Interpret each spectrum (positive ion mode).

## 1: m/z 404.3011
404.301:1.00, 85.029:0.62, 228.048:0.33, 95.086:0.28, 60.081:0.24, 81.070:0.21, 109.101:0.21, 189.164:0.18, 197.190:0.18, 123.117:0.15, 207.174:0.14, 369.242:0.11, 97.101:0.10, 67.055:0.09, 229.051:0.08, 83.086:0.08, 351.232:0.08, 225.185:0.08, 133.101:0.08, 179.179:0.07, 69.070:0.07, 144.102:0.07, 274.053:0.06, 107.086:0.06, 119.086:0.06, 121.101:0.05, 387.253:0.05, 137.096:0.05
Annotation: Level 3: CAR 14:0;O2 | C21H41NO6 | [M+H]+. Only the carbons, unsaturation and extra oxygens of the chain are known. Retention 3.6 min.
Peak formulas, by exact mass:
m/z 60.081 C3H10N+
m/z 67.055 C5H7+
m/z 69.070 C5H9+
m/z 81.070 C6H9+
m/z 83.086 C6H11+
m/z 85.029 C4H5O2+
m/z 95.086 C7H11+
m/z 97.101 C7H13+
m/z 107.086 C8H11+
m/z 109.101 C8H13+
m/z 119.086 C9H11+
m/z 121.101 C9H13+
m/z 123.117 C9H15+
m/z 133.101 C10H13+
m/z 137.096 C9H13O+
m/z 144.102 C7H14NO2+
m/z 179.179 C13H23+
m/z 189.164 C14H21+
m/z 197.190 C13H25O+
m/z 207.174 C14H23O+
m/z 225.185 C14H25O2+
m/z 404.301 precursor

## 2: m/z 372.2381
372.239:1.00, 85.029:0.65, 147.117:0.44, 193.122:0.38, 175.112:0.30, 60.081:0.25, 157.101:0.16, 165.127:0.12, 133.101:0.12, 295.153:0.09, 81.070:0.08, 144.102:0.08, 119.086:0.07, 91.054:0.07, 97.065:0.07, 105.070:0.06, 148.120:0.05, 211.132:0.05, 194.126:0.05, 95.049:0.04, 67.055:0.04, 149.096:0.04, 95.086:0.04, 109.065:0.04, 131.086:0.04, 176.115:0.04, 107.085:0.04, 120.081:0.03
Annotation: Lipid: CAR 12:2;O2 (C19H33NO6, [M+H]+). Retention 3.0 min.
Peak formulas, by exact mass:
m/z 60.081 C3H10N+
m/z 67.055 C5H7+
m/z 81.070 C6H9+
m/z 85.029 C4H5O2+
m/z 91.054 C7H7+
m/z 95.049 C6H7O+
m/z 95.086 C7H11+
m/z 97.065 C6H9O+
m/z 105.070 C8H9+
m/z 107.085 C8H11+
m/z 109.065 C7H9O+
m/z 119.086 C9H11+
m/z 120.081 C8H10N+
m/z 131.086 C10H11+
m/z 133.101 C10H13+
m/z 144.102 C7H14NO2+
m/z 147.117 C11H15+
m/z 149.096 C10H13O+
m/z 157.101 C12H13+
m/z 165.127 C11H17O+
m/z 175.112 C12H15O+
m/z 193.122 C12H17O2+
m/z 211.132 C12H19O3+
m/z 295.153 C16H23O5+ loss of C3H11NO
m/z 372.239 precursor

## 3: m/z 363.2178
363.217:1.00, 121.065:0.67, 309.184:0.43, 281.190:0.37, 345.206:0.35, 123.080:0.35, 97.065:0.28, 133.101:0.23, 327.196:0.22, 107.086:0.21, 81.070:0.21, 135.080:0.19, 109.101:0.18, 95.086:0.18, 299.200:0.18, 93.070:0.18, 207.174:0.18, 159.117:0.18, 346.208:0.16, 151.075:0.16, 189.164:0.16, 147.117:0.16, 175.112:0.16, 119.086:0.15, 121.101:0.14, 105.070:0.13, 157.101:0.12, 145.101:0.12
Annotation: Likely formula C21H30O5 ([M+H]+, ion C21H31O5+). Likely class: Steroids and steroid derivatives. Retention 3.5 min.
Structure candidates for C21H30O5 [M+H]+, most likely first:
24% 18-hydroxycorticosterone, CC12CCC(=O)C=C1CCC1C2C(O)CC2(CO)C(C(=O)CO)CCC12
12% CC12CCC(=O)C=C1CCC1C2C(O)CC2(C)C(C(O)C(=O)O)CCC12
11% CC12CCC(=O)C=C1CCC1C3CCC(O)(C(=O)CO)C3(C)CCC12O
9% Hydrocortisone, CC12CCC(=O)C=C1CCC1C2C(O)CC2(C)C1CCC2(O)C(=O)CO
6% 6-Hydroxycorticosterone, CC12CCC(=O)C=C1C(O)CC1C2C(O)CC2(C)C(C(=O)CO)CCC12
38% other
Peak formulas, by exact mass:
m/z 81.070 C6H9+
m/z 93.070 C7H9+
m/z 95.086 C7H11+
m/z 97.065 C6H9O+
m/z 105.070 C8H9+
m/z 107.086 C8H11+
m/z 109.101 C8H13+
m/z 119.086 C9H11+
m/z 121.065 C8H9O+
m/z 121.101 C9H13+
m/z 123.080 C8H11O+
m/z 133.101 C10H13+
m/z 135.080 C9H11O+
m/z 145.101 C11H13+
m/z 147.117 C11H15+
m/z 151.075 C9H11O2+
m/z 157.101 C12H13+
m/z 159.117 C12H15+
m/z 175.112 C12H15O+
m/z 189.164 C14H21+
m/z 207.174 C14H23O+
m/z 281.190 C20H25O+ loss of CH6O4
m/z 299.200 C20H27O2+ loss of CH2O2 + H2O
m/z 309.184 C21H25O2+ loss of 3 H2O
m/z 327.196 C21H27O3+ loss of 2 H2O
m/z 345.206 C21H29O4+ loss of H2O
m/z 363.217 precursor

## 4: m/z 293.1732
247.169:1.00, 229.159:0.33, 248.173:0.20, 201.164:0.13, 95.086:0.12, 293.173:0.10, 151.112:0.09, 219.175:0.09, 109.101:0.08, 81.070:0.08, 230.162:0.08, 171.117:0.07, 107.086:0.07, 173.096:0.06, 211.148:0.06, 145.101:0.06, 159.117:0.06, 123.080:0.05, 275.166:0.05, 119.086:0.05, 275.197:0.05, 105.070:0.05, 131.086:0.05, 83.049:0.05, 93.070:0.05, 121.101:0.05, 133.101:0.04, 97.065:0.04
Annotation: Likely formula C17H24O4 ([M+H]+, ion C17H25O4+). Retention 3.5 min.
Structure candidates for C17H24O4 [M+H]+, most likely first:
40% Aquilarabietic acid K, CC1(C(=O)O)CCCC2(C)C3CCC(=O)CC3C(=O)CC12
6% CC1(C(=O)O)CCCC2(C)C1CCC13OC1C(=O)CCC23
5% CC1(C(=O)O)CCCC2(C)C1CCC1=CC(=O)CCC12O
49% other
Peak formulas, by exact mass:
m/z 81.070 C6H9+
m/z 83.049 C5H7O+
m/z 93.070 C7H9+
m/z 95.086 C7H11+
m/z 97.065 C6H9O+
m/z 105.070 C8H9+
m/z 107.086 C8H11+
m/z 109.101 C8H13+
m/z 119.086 C9H11+
m/z 121.101 C9H13+
m/z 123.080 C8H11O+
m/z 131.086 C10H11+
m/z 133.101 C10H13+
m/z 145.101 C11H13+
m/z 151.112 C10H15O+
m/z 159.117 C12H15+
m/z 171.117 C13H15+
m/z 173.096 C12H13O+
m/z 201.164 C15H21+ loss of C2H4O4
m/z 211.148 C16H19+ loss of CH6O4
m/z 219.175 C15H23O+ loss of C2H2O3
m/z 229.159 C16H21O+ loss of CH2O2 + H2O
m/z 247.169 C16H23O2+ loss of CH2O2
m/z 275.166 C17H23O3+ loss of H2O
m/z 293.173 precursor

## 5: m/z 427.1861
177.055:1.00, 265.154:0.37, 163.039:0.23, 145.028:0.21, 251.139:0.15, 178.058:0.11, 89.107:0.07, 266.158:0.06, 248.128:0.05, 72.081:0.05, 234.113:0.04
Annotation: Likely formula C23H26N2O6 ([M+H]+, ion C23H27N2O6+). Likely class: Phenols. Retention 2.9 min.
Structure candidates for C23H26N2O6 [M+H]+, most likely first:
20% COc1cc(C=CC(=O)NCCCCNC(=O)C=Cc2ccc(O)c(O)c2)ccc1O (in silico)
80% other
Peak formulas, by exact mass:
m/z 72.081 C4H10N+
m/z 89.107 C4H13N2+
m/z 145.028 C9H5O2+
m/z 163.039 C9H7O3+
m/z 177.055 C10H9O3+
m/z 248.128 C14H18NO3+
m/z 251.139 C13H19N2O3+
m/z 265.154 C14H21N2O3+

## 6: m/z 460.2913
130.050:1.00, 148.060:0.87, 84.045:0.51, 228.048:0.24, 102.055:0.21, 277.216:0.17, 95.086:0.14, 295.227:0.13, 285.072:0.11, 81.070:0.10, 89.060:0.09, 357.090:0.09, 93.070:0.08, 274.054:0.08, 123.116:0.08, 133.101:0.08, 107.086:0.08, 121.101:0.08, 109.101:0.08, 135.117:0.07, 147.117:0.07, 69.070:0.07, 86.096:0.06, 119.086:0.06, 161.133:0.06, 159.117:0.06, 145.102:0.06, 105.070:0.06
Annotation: Likely formula C23H41NO8 ([M+H]+, ion C23H42NO8+). Likely class: Carboxylic acids and derivatives. Retention 3.4 min.
Peak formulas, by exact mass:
m/z 69.070 C5H9+
m/z 81.070 C6H9+
m/z 84.045 C4H6NO+
m/z 86.096 C5H12N+
m/z 89.060 C4H9O2+
m/z 93.070 C7H9+
m/z 95.086 C7H11+
m/z 102.055 C4H8NO2+
m/z 105.070 C8H9+
m/z 107.086 C8H11+
m/z 109.101 C8H13+
m/z 119.086 C9H11+
m/z 121.101 C9H13+
m/z 123.116 C9H15+
m/z 130.050 C5H8NO3+
m/z 133.101 C10H13+
m/z 135.117 C10H15+
m/z 145.102 C11H13+
m/z 147.117 C11H15+
m/z 148.060 C5H10NO4+
m/z 159.117 C12H15+
m/z 161.133 C12H17+
m/z 277.216 C18H29O2+
m/z 295.227 C18H31O3+

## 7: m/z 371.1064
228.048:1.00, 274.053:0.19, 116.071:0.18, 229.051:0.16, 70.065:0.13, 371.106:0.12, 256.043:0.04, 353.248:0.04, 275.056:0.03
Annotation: Ion formula C19H19N2O4S+; adduct and structure open. Likely class: Carboxylic acids and derivatives. Retention 3.9 min.
Peak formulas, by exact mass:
m/z 70.065 C4H8N+
m/z 116.071 C5H10NO2+
m/z 228.048 C13H10NOS+
m/z 256.043 C14H10NO2S+
m/z 274.053 C14H12NO3S+ loss of C5H7NO
m/z 371.106 precursor

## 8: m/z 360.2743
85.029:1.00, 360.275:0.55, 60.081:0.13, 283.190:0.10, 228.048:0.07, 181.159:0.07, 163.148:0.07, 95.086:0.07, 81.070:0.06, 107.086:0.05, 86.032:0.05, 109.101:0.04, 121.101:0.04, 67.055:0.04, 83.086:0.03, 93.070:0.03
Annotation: acylcarnitine; CAR 12:0;O; C19H37NO5; [M+H]+. Only the carbons, unsaturation and extra oxygens of the chain are known. Retention 3.5 min.
Peak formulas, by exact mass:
m/z 60.081 C3H10N+
m/z 81.070 C6H9+
m/z 85.029 C4H5O2+
m/z 95.086 C7H11+
m/z 107.086 C8H11+
m/z 109.101 C8H13+
m/z 163.148 C12H19+
m/z 181.159 C12H21O+
m/z 283.190 C16H27O4+ loss of C3H11NO
m/z 360.275 precursor

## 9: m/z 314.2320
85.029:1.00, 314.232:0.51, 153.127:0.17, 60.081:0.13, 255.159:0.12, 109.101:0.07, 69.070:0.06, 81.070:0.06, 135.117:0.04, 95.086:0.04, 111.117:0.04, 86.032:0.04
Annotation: Level 3: CAR 10:1 | C17H31NO4 | [M+H]+. Double-bond position and branching are not determined. Retention 3.5 min.
Peak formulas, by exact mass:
m/z 60.081 C3H10N+
m/z 69.070 C5H9+
m/z 81.070 C6H9+
m/z 85.029 C4H5O2+
m/z 95.086 C7H11+
m/z 109.101 C8H13+
m/z 135.117 C10H15+
m/z 153.127 C10H17O+
m/z 255.159 C14H23O4+ loss of C3H9N
m/z 314.232 precursor

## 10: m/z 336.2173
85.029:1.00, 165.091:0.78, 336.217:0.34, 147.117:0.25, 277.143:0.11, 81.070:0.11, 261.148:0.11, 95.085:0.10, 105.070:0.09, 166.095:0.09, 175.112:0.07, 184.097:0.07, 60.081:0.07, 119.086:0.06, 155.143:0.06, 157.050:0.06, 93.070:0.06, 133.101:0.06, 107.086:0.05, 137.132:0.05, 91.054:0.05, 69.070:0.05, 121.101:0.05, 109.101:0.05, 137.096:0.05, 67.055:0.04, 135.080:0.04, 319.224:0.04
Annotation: Ion formula C19H30NO4+; adduct and structure open. Likely class: Fatty Acyls. Retention 3.4 min.
Peak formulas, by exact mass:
m/z 60.081 C3H10N+
m/z 67.055 C5H7+
m/z 69.070 C5H9+
m/z 81.070 C6H9+
m/z 85.029 C4H5O2+
m/z 91.054 C7H7+
m/z 93.070 C7H9+
m/z 95.085 C7H11+
m/z 105.070 C8H9+
m/z 107.086 C8H11+
m/z 109.101 C8H13+
m/z 119.086 C9H11+
m/z 121.101 C9H13+
m/z 133.101 C10H13+
m/z 135.080 C9H11O+
m/z 137.096 C9H13O+
m/z 137.132 C10H17+
m/z 147.117 C11H15+
m/z 155.143 C10H19O+
m/z 157.050 C7H9O4+
m/z 165.091 C10H13O2+
m/z 175.112 C12H15O+
m/z 184.097 C9H14NO3+
m/z 261.148 C16H21O3+ loss of C3H9NO
m/z 277.143 C16H21O4+ loss of C3H9N
m/z 336.217 precursor

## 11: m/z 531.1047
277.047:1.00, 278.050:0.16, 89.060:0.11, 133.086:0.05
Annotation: Ion formula C30H20NaO8+; adduct and structure open. Retention 3.1 min.
Peak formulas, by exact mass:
m/z 277.047 C15H10NaO4+

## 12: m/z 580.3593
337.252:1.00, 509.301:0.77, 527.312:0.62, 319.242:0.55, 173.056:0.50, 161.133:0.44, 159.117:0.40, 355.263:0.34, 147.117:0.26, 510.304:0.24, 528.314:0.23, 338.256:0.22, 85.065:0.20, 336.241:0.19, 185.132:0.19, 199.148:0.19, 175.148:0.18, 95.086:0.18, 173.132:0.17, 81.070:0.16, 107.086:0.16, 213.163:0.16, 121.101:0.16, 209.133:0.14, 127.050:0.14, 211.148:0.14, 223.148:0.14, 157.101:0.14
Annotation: Level 3: related to the [M+H]+ ion of Citrulline-gMCA, CC(CCC(=O)NC(CCCNC(N)=O)C(=O)O)C1CCC2C3C(O)C(O)C4CC(O)CCC4(C)C3CCC12C, with +O -H2 (+13.9793 Da). (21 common, 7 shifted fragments) Likely C30H49N3O8, observed as [M+H]+. The scaffold is a hypothesis. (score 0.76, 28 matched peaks). Retention 3.6 min.
Peak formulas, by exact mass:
m/z 121.101 C9H13+
m/z 127.050 C5H7N2O2+
m/z 147.117 C11H15+
m/z 159.117 C12H15+
m/z 161.133 C12H17+
m/z 173.056 C6H9N2O4+
m/z 173.132 C13H17+
m/z 175.148 C13H19+
m/z 185.132 C14H17+
m/z 199.148 C15H19+
m/z 209.133 C16H17+
m/z 211.148 C16H19+
m/z 213.163 C16H21+
m/z 223.148 C17H19+
m/z 337.252 C24H33O+
m/z 355.263 C24H35O2+
m/z 509.301 C30H41N2O5+ loss of H9NO3
m/z 527.312 C30H43N2O6+ loss of 2 H2O + NH3

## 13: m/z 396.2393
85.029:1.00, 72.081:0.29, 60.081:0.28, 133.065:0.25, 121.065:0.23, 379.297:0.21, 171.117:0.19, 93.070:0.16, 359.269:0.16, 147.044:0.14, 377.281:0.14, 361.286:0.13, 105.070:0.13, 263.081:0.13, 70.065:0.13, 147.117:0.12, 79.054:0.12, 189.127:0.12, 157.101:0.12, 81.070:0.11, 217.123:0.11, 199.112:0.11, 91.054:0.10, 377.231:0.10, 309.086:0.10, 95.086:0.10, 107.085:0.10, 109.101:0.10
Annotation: acylcarnitine; CAR 14:4;O2; C21H33NO6; [M+H]+. Retention 3.3 min.
Peak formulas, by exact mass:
m/z 60.081 C3H10N+
m/z 70.065 C4H8N+
m/z 72.081 C4H10N+
m/z 79.054 C6H7+
m/z 81.070 C6H9+
m/z 85.029 C4H5O2+
m/z 91.054 C7H7+
m/z 93.070 C7H9+
m/z 95.086 C7H11+
m/z 105.070 C8H9+
m/z 107.085 C8H11+
m/z 109.101 C8H13+
m/z 121.065 C8H9O+
m/z 133.065 C9H9O+
m/z 147.044 C9H7O2+
m/z 147.117 C11H15+
m/z 157.101 C12H13+
m/z 171.117 C13H15+
m/z 189.127 C13H17O+
m/z 199.112 C14H15O+
m/z 217.123 C14H17O2+

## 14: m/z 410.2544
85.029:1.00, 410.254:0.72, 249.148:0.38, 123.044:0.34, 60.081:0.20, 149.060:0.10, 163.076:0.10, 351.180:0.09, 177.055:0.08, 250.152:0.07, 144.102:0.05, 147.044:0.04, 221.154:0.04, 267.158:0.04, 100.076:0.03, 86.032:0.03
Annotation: Fragments are those of a acylcarnitine. Mass fits CAR 15:4;O2, C22H35NO6, as [M+H]+. Retention 3.2 min.
Peak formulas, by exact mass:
m/z 60.081 C3H10N+
m/z 85.029 C4H5O2+
m/z 123.044 C7H7O2+
m/z 144.102 C7H14NO2+
m/z 147.044 C9H7O2+
m/z 149.060 C9H9O2+
m/z 163.076 C10H11O2+
m/z 177.055 C10H9O3+
m/z 249.148 C15H21O3+
m/z 351.180 C19H27O6+ loss of C3H9N
m/z 410.254 precursor

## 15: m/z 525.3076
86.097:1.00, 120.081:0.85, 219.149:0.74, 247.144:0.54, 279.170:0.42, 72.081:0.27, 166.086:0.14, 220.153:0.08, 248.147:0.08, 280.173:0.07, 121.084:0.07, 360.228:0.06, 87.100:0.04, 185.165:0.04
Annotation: Likely formula C29H40N4O5 ([M+H]+, ion C29H41N4O5+). Likely class: Polypeptides. Retention 3.3 min.
Structure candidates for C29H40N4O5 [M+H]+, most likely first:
18% CC(C)CC(NC(=O)C(NC(=O)C(N)Cc1ccccc1)C(C)C)C(=O)NC(Cc1ccccc1)C(=O)O (in silico)
5% CCC(C)C(NC(=O)C(NC(=O)C(N)Cc1ccccc1)C(C)C)C(=O)NC(Cc1ccccc1)C(=O)O (in silico)
77% other
Peak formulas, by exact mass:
m/z 72.081 C4H10N+
m/z 86.097 C5H12N+
m/z 120.081 C8H10N+
m/z 166.086 C9H12NO2+
m/z 219.149 C13H19N2O+
m/z 247.144 C14H19N2O2+
m/z 279.170 C15H23N2O3+
m/z 360.228 C20H30N3O3+

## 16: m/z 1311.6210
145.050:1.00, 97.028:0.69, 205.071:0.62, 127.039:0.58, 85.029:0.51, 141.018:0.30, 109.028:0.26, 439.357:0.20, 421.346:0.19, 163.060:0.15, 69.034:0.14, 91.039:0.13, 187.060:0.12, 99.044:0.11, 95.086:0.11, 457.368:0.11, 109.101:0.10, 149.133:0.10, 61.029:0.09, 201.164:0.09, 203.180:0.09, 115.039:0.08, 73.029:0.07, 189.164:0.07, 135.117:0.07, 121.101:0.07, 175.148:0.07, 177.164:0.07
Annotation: Ion formula C61H99O30+; adduct and structure open. Retention 3.1 min.
Peak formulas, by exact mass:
m/z 61.029 C2H5O2+
m/z 69.034 C4H5O+
m/z 73.029 C3H5O2+
m/z 85.029 C4H5O2+
m/z 91.039 C3H7O3+
m/z 95.086 C7H11+
m/z 97.028 C5H5O2+
m/z 99.044 C5H7O2+
m/z 109.028 C6H5O2+
m/z 109.101 C8H13+
m/z 115.039 C5H7O3+
m/z 121.101 C9H13+
m/z 127.039 C6H7O3+
m/z 135.117 C10H15+
m/z 141.018 C6H5O4+
m/z 145.050 C6H9O4+
m/z 149.133 C11H17+
m/z 163.060 C6H11O5+
m/z 175.148 C13H19+
m/z 177.164 C13H21+
m/z 187.060 C8H11O5+
m/z 189.164 C14H21+
m/z 201.164 C15H21+
m/z 203.180 C15H23+
m/z 205.071 C8H13O6+
m/z 421.346 C30H45O+
m/z 439.357 C30H47O2+
m/z 457.368 C30H49O3+

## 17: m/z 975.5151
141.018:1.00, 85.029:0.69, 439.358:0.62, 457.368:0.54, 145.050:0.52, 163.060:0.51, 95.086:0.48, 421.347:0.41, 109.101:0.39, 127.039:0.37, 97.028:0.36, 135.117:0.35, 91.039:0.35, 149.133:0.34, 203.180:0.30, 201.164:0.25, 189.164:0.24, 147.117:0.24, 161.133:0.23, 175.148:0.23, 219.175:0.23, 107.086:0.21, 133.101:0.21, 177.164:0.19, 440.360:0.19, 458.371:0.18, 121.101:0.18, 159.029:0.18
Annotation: Ion formula C48H79O20+; adduct and structure open. Retention 3.1 min.
Peak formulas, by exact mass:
m/z 85.029 C4H5O2+
m/z 91.039 C3H7O3+
m/z 95.086 C7H11+
m/z 97.028 C5H5O2+
m/z 107.086 C8H11+
m/z 109.101 C8H13+
m/z 121.101 C9H13+
m/z 127.039 C6H7O3+
m/z 133.101 C10H13+
m/z 135.117 C10H15+
m/z 141.018 C6H5O4+
m/z 145.050 C6H9O4+
m/z 147.117 C11H15+
m/z 149.133 C11H17+
m/z 159.029 C6H7O5+
m/z 161.133 C12H17+
m/z 163.060 C6H11O5+
m/z 175.148 C13H19+
m/z 177.164 C13H21+
m/z 189.164 C14H21+
m/z 201.164 C15H21+
m/z 203.180 C15H23+
m/z 219.175 C15H23O+
m/z 421.347 C30H45O+
m/z 439.358 C30H47O2+
m/z 457.368 C30H49O3+

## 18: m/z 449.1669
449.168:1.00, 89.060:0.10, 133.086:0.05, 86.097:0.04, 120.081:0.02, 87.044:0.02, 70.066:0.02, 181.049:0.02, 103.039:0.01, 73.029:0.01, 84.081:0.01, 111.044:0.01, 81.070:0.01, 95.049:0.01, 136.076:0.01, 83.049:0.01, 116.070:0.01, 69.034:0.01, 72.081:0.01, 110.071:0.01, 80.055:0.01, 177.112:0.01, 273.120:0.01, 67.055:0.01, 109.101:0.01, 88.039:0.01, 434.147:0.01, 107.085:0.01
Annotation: Likely formula C23H26N2O6 ([M+Na]+, ion C23H26N2NaO6+). This ion alone may not settle the call. Retention 2.9 min.
Peak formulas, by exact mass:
m/z 67.055 C5H7+
m/z 69.034 C4H5O+
m/z 70.066 C4H8N+
m/z 72.081 C4H10N+
m/z 73.029 C3H5O2+
m/z 81.070 C6H9+
m/z 83.049 C5H7O+
m/z 84.081 C5H10N+
m/z 86.097 C5H12N+
m/z 87.044 C4H7O2+
m/z 88.039 C3H6NO2+
m/z 95.049 C6H7O+
m/z 103.039 C4H7O3+
m/z 107.085 C8H11+
m/z 109.101 C8H13+
m/z 111.044 C6H7O2+
m/z 116.070 C5H10NO2+
m/z 120.081 C8H10N+
m/z 136.076 C8H10NO+
m/z 181.049 C9H9O4+
m/z 273.120 C13H18N2NaO3+
m/z 449.168 precursor

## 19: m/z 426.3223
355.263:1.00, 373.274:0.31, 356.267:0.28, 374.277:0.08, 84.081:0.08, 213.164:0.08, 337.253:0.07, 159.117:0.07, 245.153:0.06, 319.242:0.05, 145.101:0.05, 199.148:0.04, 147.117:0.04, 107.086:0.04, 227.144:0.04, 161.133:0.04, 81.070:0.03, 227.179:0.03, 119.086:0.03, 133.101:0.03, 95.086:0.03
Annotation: Ion formula C24H44NO5+; adduct and structure open. Likely class: Steroids and steroid derivatives. Retention 3.7 min.
Peak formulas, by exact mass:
m/z 145.101 C11H13+
m/z 159.117 C12H15+
m/z 199.148 C15H19+
m/z 213.164 C16H21+
m/z 337.253 C24H33O+ loss of H11NO4
m/z 355.263 C24H35O2+ loss of H9NO3
m/z 373.274 C24H37O3+ loss of 2 H2O + NH3

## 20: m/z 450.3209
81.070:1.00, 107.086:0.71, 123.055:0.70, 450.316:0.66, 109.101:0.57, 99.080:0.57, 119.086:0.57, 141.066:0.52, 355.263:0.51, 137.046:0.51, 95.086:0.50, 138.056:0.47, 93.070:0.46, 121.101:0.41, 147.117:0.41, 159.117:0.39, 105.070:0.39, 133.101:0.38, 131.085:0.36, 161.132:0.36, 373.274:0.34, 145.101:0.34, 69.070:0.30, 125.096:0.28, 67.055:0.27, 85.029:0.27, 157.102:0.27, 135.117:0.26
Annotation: Ion formula C26H44NO5+; adduct and structure open. Retention 3.8 min.
Peak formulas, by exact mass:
m/z 67.055 C5H7+
m/z 69.070 C5H9+
m/z 81.070 C6H9+
m/z 85.029 C4H5O2+
m/z 93.070 C7H9+
m/z 95.086 C7H11+
m/z 99.080 C6H11O+
m/z 105.070 C8H9+
m/z 107.086 C8H11+
m/z 109.101 C8H13+
m/z 119.086 C9H11+
m/z 121.101 C9H13+
m/z 125.096 C8H13O+
m/z 131.085 C10H11+
m/z 133.101 C10H13+
m/z 135.117 C10H15+
m/z 145.101 C11H13+
m/z 147.117 C11H15+
m/z 157.102 C12H13+
m/z 159.117 C12H15+
m/z 161.132 C12H17+
m/z 355.263 C24H35O2+ loss of C2H9NO3
m/z 373.274 C24H37O3+ loss of C2H7NO2

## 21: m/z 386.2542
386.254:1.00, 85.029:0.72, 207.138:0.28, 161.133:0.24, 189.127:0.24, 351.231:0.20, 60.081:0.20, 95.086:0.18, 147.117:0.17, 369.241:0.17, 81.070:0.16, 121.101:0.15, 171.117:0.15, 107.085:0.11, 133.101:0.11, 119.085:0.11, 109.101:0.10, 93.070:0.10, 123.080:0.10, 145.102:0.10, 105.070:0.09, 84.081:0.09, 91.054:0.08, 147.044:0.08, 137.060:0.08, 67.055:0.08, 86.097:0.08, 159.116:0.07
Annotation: Level 3: CAR 13:2;O2 | C20H35NO6 | [M+H]+. Retention 3.3 min.
Peak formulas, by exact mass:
m/z 60.081 C3H10N+
m/z 67.055 C5H7+
m/z 81.070 C6H9+
m/z 84.081 C5H10N+
m/z 85.029 C4H5O2+
m/z 86.097 C5H12N+
m/z 91.054 C7H7+
m/z 93.070 C7H9+
m/z 95.086 C7H11+
m/z 105.070 C8H9+
m/z 107.085 C8H11+
m/z 109.101 C8H13+
m/z 119.085 C9H11+
m/z 121.101 C9H13+
m/z 123.080 C8H11O+
m/z 133.101 C10H13+
m/z 137.060 C8H9O2+
m/z 145.102 C11H13+
m/z 147.044 C9H7O2+
m/z 147.117 C11H15+
m/z 159.116 C12H15+
m/z 161.133 C12H17+
m/z 171.117 C13H15+
m/z 189.127 C13H17O+
m/z 207.138 C13H19O2+
m/z 386.254 precursor

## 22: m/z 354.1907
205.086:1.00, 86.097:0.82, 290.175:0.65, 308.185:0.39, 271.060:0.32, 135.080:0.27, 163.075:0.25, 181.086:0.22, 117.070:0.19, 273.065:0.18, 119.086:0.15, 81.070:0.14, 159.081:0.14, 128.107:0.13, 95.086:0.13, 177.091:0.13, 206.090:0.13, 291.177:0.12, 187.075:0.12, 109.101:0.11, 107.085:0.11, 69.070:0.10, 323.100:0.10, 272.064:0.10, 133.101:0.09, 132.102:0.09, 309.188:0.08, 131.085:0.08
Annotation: Likely formula C18H27NO6 ([M+H]+, ion C18H28NO6+). Likely class: Carboxylic acids and derivatives. Retention 3.0 min.
Structure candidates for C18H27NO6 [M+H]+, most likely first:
48% CCC(C)C(NC(=O)CC1CCC(=O)C1CC=CCC(=O)O)C(=O)O
52% other
Peak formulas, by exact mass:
m/z 69.070 C5H9+
m/z 81.070 C6H9+
m/z 86.097 C5H12N+
m/z 95.086 C7H11+
m/z 107.085 C8H11+
m/z 109.101 C8H13+
m/z 117.070 C9H9+
m/z 119.086 C9H11+
m/z 128.107 C7H14NO+
m/z 131.085 C10H11+
m/z 132.102 C6H14NO2+
m/z 133.101 C10H13+
m/z 135.080 C9H11O+
m/z 159.081 C11H11O+
m/z 163.075 C10H11O2+
m/z 177.091 C11H13O2+
m/z 181.086 C10H13O3+
m/z 187.075 C12H11O2+
m/z 205.086 C12H13O3+
m/z 290.175 C17H24NO3+ loss of CH2O2 + H2O
m/z 308.185 C17H26NO4+ loss of CH2O2

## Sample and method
Source: Mus musculus
Acquired on: Q Exactive
Preparation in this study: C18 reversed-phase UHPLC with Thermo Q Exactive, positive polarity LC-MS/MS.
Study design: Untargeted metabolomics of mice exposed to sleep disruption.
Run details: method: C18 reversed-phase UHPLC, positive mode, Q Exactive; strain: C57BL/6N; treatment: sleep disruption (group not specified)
Dataset: ONR MouseStudy
Accession: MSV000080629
